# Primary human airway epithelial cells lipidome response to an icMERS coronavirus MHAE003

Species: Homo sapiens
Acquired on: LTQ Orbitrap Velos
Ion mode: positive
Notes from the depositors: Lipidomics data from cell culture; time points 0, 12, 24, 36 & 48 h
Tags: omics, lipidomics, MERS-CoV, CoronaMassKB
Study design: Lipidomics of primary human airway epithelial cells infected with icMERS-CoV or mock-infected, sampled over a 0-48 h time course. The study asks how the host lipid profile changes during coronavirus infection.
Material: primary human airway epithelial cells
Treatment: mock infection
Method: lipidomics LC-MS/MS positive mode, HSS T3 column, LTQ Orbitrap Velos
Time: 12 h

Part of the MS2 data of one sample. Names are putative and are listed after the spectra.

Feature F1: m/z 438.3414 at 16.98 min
strong (>30%): 227.200 [C14H27O2+]
medium (5-30%): 100.112 283.145 325.234 326.236
weak (<5%): 133.085 140.143 339.207
Feature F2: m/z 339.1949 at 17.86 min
strong (>30%): 189.127 [C13H17O+] 217.122 [C14H17O2+] 339.195 [C22H27O3+ (precursor)]
medium (5-30%): 135.080 [C9H11O+] 147.080 [C10H11O+] 149.059 [C9H9O2+] 149.096 [C10H13O+] 151.075 [C9H11O2+] 175.111 [C12H15O+] 189.091 [C12H13O2+] 283.150 310.156 [C20H22O3+•] 321.184 [C22H25O2+]
weak (<5%): 161.096 [C11H13O+] 191.106 [C12H15O2+] 283.125 293.153 [C20H21O2+] 295.169 [C20H23O2+]
Feature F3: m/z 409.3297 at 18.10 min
strong (>30%): 149.059 [C9H9O2+] 373.310 [C25H41O2+]
medium (5-30%): 109.101 [C8H13+] 121.101 [C9H13+] 123.117 [C9H15+] 135.080 [C9H11O+] 137.096 [C9H13O+] 140.143 151.148 [C11H19+] 155.106 [C9H15O2+] 163.148 [C12H19+] 261.220 [C18H29O+] 287.164 345.314 [C24H41O+] 355.298 [C25H39O+] 363.325 [C24H43O2+] 391.320 [C25H43O3+] 409.325
Feature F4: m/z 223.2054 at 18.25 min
strong (>30%): 223.205 [C15H27O+ (precursor)]
medium (5-30%): 95.085 [C7H11+] 97.101 [C7H13+] 109.101 [C8H13+] 123.117 [C9H15+] 135.117 [C10H15+] 139.111 [C9H15O+] 149.132 [C11H17+] 205.195 [C15H25+]
weak (<5%): 107.085 [C8H11+] 111.080 [C7H11O+] 111.117 [C8H15+] 121.101 [C9H13+] 125.096 [C8H13O+] 137.132 [C10H17+] 153.127 [C10H17O+] 163.148 [C12H19+] 167.143 [C11H19O+]
Feature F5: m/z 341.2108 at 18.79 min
strong (>30%): 135.080 [C9H11O+] 151.075 [C9H11O2+] 163.111 [C11H15O+] 219.138 [C14H19O2+]
medium (5-30%): 107.049 [C7H7O+] 135.044 [C8H7O2+] 149.059 [C9H9O2+] 149.096 [C10H13O+] 163.075 [C10H11O2+] 173.096 [C12H13O+] 177.091 [C11H13O2+] 179.106 [C11H15O2+] 191.143 [C13H19O+] 201.127 [C14H17O+] 341.213 [C22H29O3+ (precursor)]
weak (<5%): 161.096 [C11H13O+] 175.111 [C12H15O+] 323.200
Feature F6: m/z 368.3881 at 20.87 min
strong (>30%): 350.378 [C24H48N+] 368.388 [C24H50NO+ (precursor)]
medium (5-30%): 98.096 [C6H12N+] 149.060
weak (<5%): 95.085 [C7H11+] 97.101 [C7H13+] 106.086 109.101 111.117 [C8H15+] 123.080 123.117 135.080 150.063 245.154 246.157 312.179 350.300 350.318
Feature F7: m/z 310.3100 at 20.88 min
strong (>30%): 284.294 [C18H38NO+]
medium (5-30%): 95.085 [C7H11+] 109.101 [C8H13+] 183.174 [C12H23O+] 239.237 [C16H31O+] 267.268 [C18H35O+]
weak (<5%): 97.101 123.117 252.268 270.279 294.278
Feature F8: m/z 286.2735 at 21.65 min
strong (>30%): 255.231 [C16H31O2+]
medium (5-30%): 135.080 187.111 201.127 215.143 229.158 230.162 258.278 [C16H36NO+] 268.262 [C17H34NO+] 268.299 286.274 [C17H36NO2+ (precursor)]
weak (<5%): 95.085 [C7H11+] 97.101 [C7H13+] 109.101 149.096 173.096 175.111 202.131

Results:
F1 (438.3414): Composition C22H48NO7+; not identified further.
F2 (339.1949): Composition C22H27O3+; not identified further.
F3 (409.3297): Composition C25H45O4+; not identified further.
F4 (223.2054): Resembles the [M+H-H2O]+ spectrum of FA 14:1 (m/z 209.1900); the precursor differs by +CH2. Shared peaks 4, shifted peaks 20. Ion formula C15H27O+. Suggests one more CH2 (methylated form or homolog). The formula is firmer than the structure.
F5 (341.2108): Composition C22H29O3+; not identified further.
F6 (368.3881): Formula only (level 4): C24H49NO, [M+H]+.
F7 (310.3100): Composition C20H40NO+; not identified further.
F8 (286.2735): Ion C17H36NO2+, likely [M+H]+ of C17H35NO2; structure open.
Structure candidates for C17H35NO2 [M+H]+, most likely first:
  N-(2-hydroxyethyl)-N-methyltetradecanamide, CCCCCCCCCCCCCC(=O)N(C)CCO: 0.32
  2-(methylamino)ethyl tetradecanoate, CCCCCCCCCCCCCC(=O)OCCNC: 0.05
  2-aminoethyl pentadecanoate, CCCCCCCCCCCCCCC(=O)OCCN: 0.03
  something else: 0.60
